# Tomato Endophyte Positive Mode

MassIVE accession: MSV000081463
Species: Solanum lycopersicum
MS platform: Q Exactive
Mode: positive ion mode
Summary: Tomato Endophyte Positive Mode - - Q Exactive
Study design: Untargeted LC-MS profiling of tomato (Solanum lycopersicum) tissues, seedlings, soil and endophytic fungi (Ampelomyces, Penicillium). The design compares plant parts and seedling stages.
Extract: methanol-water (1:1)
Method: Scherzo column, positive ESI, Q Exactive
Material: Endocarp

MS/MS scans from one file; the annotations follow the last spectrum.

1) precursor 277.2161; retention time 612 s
strong (>30%): 79.055 [C6H7+] 81.070 [C6H9+] 93.070 [C7H9+] 107.086 [C8H11+] 121.101 [C9H13+] 135.117 [C10H15+] 277.216 [precursor]
medium (5-30%): 83.086 [C6H11+] 91.054 [C7H7+] 95.049 [C6H7O+] 95.086 [C7H11+] 97.065 [C6H9O+] 105.070 [C8H9+] 109.065 [C7H9O+] 109.101 [C8H13+] 111.081 [C7H11O+] 119.086 [C9H11+] 123.081 [C8H11O+] 123.117 [C9H15+] 131.085 [C10H11+] 133.101 [C10H13+] 145.101 [C11H13+] 147.117 [C11H15+] 149.133 [C11H17+] 161.133 [C12H17+] 163.148 [C12H19+] 241.195 [C18H25+ (loss of 2 H2O)] 259.206 [C18H27O+ (loss of H2O)]
weak (<5%): 83.050 [C5H7O+] 97.101 [C7H13+] 151.112 [C10H15O+] 159.117 [C12H15+] 163.112 [C11H15O+] 165.128 [C11H17O+] 171.117 175.149 [C13H19+]
2) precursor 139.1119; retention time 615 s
strong (>30%): 79.055 [C6H7+ (loss of C3H8O)] 83.049 [C5H7O+ (loss of C4H8)] 93.070 [C7H9+ (loss of C2H6O)] 97.065 [C6H9O+ (loss of C3H6)] 116.972 139.112 [precursor]
medium (5-30%): 72.937 81.070 [C6H9+ (loss of C3H6O)] 90.948 95.086 [C7H11+ (loss of C2H4O)] 113.964 121.101 [C9H13+ (loss of H2O)] 131.974
weak (<5%): 95.049 [C6H7O+ (loss of C3H8)]
3) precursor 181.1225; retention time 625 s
strong (>30%): 135.117 [C10H15+ (loss of CH2O2)] 181.123 [precursor]
medium (5-30%): 93.070 [C7H9+ (loss of C4H8O2)] 95.086 [C7H11+ (loss of C4H6O2)] 107.086 [C8H11+ (loss of C3H6O2)] 121.101 [C9H13+ (loss of C2H4O2)] 139.075 [C8H11O2+ (loss of C3H6)] 145.101 [C11H13+ (loss of 2 H2O)] 163.039 163.112 [C11H15O+ (loss of H2O)]
weak (<5%): 79.055 [C6H7+] 81.070 [C6H9+] 91.054 [C7H7+ (loss of C4H10O2)] 105.070 [C8H9+ (loss of C3H8O2)] 109.101 [C8H13+ (loss of C3H4O2)] 111.044 [C6H7O2+ (loss of C5H10)] 116.972 117.034 119.086 [C9H11+ (loss of C2H6O2)] 121.065 [C8H9O+ (loss of C3H8O)] 123.081 [C8H11O+ (loss of C3H6O)] 125.060 [C7H9O2+ (loss of C4H8)] 135.044 145.029 153.128 [C10H17O+ (loss of CO)]

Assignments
1 (277.2161): Ion formula C18H29O2+; adduct and structure open. Estimated probability 1.00.
2 (139.1119): Ion formula C9H15O+; adduct and structure open. Estimated probability 1.00.
3 (181.1225): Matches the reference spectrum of Dihydroactinidiolide. Formula C11H16O2, ion [M+H]+, structure CC1(C)CCCC2(C)OC(=O)C=C12.
